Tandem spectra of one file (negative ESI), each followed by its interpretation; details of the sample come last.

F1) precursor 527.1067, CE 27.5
527.107	88	C19H27O15S- (precursor)
123.045	9	C7H7O2-
121.029	7	C7H5O2-
96.960	100	HO4S-
79.957	11
Call: Likely formula C19H28O15S ([M-H]-, ion C19H27O15S-). Likely class: Organooxygen compounds. Confidence 0.98.

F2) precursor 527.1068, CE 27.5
527.107	81	C19H27O15S- (precursor)
96.960	100	HO4S-
79.957	13
Call: Likely formula C19H28O15S ([M-H]-, ion C19H27O15S-). Confidence 0.98.

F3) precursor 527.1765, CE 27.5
484.190	8
483.187	77	C23H31O11-
467.248	38
372.142	22	C17H24O9-•
335.206	8
331.139	9	C15H23O8-
313.129	13	C15H21O7-
285.040	11	C15H9O6-
161.045	10	C6H9O5-
151.040	13	C8H7O3-
139.076	12	C8H11O2-
133.066	14	C9H9O-
113.024	15	C5H5O3-
109.030	8	C6H5O2-
101.024	49	C4H5O3-
96.960	9
89.024	17	C3H5O3-
85.030	9	C4H5O2-
83.014	17	C4H3O2-
73.029	52	C3H5O2-
71.014	47	C3H3O2-
59.014	100	C2H3O2-
Call: Likely formula C24H32O13 ([M-H]-, ion C24H31O13-). Confidence 0.86.

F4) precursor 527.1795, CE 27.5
527.180	100	C21H35O13S- (precursor)
483.261	3
299.044	4	C9H15O9S-
241.001	2
225.007	16	C6H9O7S-
206.997	2	C6H7O6S-
164.986	11	C4H5O5S-
152.986	6	C3H5O5S-
148.991	5	C4H5O4S-
134.976	4	C3H3O4S-
125.024	2	C6H5O3-
122.976	3	C2H3O4S-
106.981	3	C2H3O3S-
101.024	2	C4H5O3-
96.960	8	HO4S-
94.981	11	CH3O3S-
87.009	2	C3H3O3-
85.029	3	C4H5O2-
80.965	49	HO3S-
79.957	8
78.986	5	CH3O2S-
71.014	7	C3H3O2-
Call: Likely formula C21H36O13S ([M-H]-, ion C21H35O13S-). Confidence 0.97.

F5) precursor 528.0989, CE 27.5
303.051	16	C15H11O7-
285.040	4	C15H9O6-
125.024	6	C6H5O3-
61.988	100
Call: Precursor ion composition C21H22NO15-; no structure assigned.

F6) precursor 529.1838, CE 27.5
494.211	6
493.207	83	C25H33O10-
163.040	16	C9H7O3-
145.029	100	C9H5O2-
119.050	9	C8H7O-
117.035	20	C8H5O-
112.985	7
68.996	6
61.988	7
59.014	7	C2H3O2-
Call: Likely formula C25H34O10 ([M+Cl]-, ion C25H34ClO10-). Confidence 0.94.

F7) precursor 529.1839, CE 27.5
494.210	8
493.207	94	C25H33O10-
163.040	16	C9H7O3-
145.029	100	C9H5O2-
119.050	11	C8H7O-
117.035	19	C8H5O-
112.985	7
68.996	8
61.988	7
59.014	7	C2H3O2-
Call: Likely formula C25H34O10 ([M+Cl]-, ion C25H34ClO10-). Confidence 0.94.

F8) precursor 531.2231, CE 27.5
531.221	30	C28H35O10- (precursor)
325.092	11	C15H17O8-
265.071	52	C13H13O6-
235.061	26	C12H11O5-
205.050	24	C11H9O4-
177.055	5	C10H9O3-
163.040	38	C9H7O3-
161.061	15	C10H9O2-
145.029	100	C9H5O2-
133.066	5	C9H9O-
119.050	29	C8H7O-
117.035	29	C8H5O-
71.014	5	C3H3O2-
59.014	8	C2H3O2-
Call: Likely formula C28H36O10 ([M-H]-, ion C28H35O10-). Confidence 0.94.

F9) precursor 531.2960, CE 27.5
531.296	19	C30H43O8- (precursor)
500.273	5
499.270	71	C29H39O7-
471.274	5
428.288	9
427.285	100	C27H39O4-
399.290	48	C26H39O3-
384.266	8
369.243	8	C24H33O3-
235.170	9	C15H23O2-
216.115	25	C14H16O2-•
131.071	25	C6H11O3-
85.066	5	C5H9O-
71.014	16	C3H3O2-
59.014	6	C2H3O2-
Call: Likely formula C30H44O8 ([M-H]-, ion C30H43O8-). Confidence 0.91.

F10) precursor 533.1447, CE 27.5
489.269	11
489.104	13
395.113	15	C22H19O7-
377.102	100	C22H17O6-
315.101	10
285.040	12	C15H9O6-
283.061	14	C16H11O5-
271.061	22	C15H11O5-
231.066	39	C13H11O4-
229.050	16	C13H9O4-
227.071	14	C14H11O3-
209.061	16	C14H9O2-
185.060	25	C12H9O2-
161.061	24	C10H9O2-
159.045	23	C10H7O2-
145.029	19	C9H5O2-
137.024	37	C7H5O3-
125.024	60	C6H5O3-
111.045	29	C6H7O2-
109.029	14	C6H5O2-
93.034	31	C6H5O-
59.014	11	C2H3O2-
Call: Likely formula C29H26O10 ([M-H]-, ion C29H25O10-). Confidence 0.93.

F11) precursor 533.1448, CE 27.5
497.124	36	C29H21O8-
395.113	61	C22H19O7-
391.082	50	C22H15O7-
377.103	90	C22H17O6-
289.071	21	C15H13O6-
283.060	19
271.061	34	C15H11O5-
231.066	40	C13H11O4-
209.061	18	C14H9O2-
203.071	18	C12H11O3-
185.060	30	C12H9O2-
161.060	31	C10H9O2-
159.045	30	C10H7O2-
149.024	24	C8H5O3-
147.045	100	C9H7O2-
145.029	23	C9H5O2-
137.024	55	C7H5O3-
125.024	71	C6H5O3-
123.045	26	C7H7O2-
111.045	40	C6H7O2-
109.029	36	C6H5O2-
93.034	44	C6H5O-
Call: Likely formula C29H26O10 ([M-H]-, ion C29H25O10-). Confidence 0.92.

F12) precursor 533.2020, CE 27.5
533.200	12	C27H33O11- (precursor)
489.103	23
443.171	48	C24H27O8-
413.160	100	C23H25O7-
369.134	20	C21H21O6-
345.098	21	C18H17O7-
315.087	77	C17H15O6-
285.040	22	C15H9O6-
284.032	15	C15H8O6-•
273.076	14	C15H13O5-
221.081	13	C12H13O4-
209.045	16	C10H9O5-
179.035	9	C9H7O4-
167.035	55	C8H7O4-
165.056	9	C9H9O3-
137.061	10	C8H9O2-
125.024	22	C6H5O3-
123.045	14	C7H7O2-
119.050	13	C8H7O-
81.035	9	C5H5O-
61.988	9
59.014	12	C2H3O2-
Call: Likely formula C27H34O11 ([M-H]-, ion C27H33O11-). Likely class: Linear 1,3-diarylpropanoids. Confidence 0.92.

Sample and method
Species named by the depositors: Salix chienii
Mass spectrometer: Q Exactive
Study: Reference metabolome of Salix chienii, several tissues, redundant spectra removed
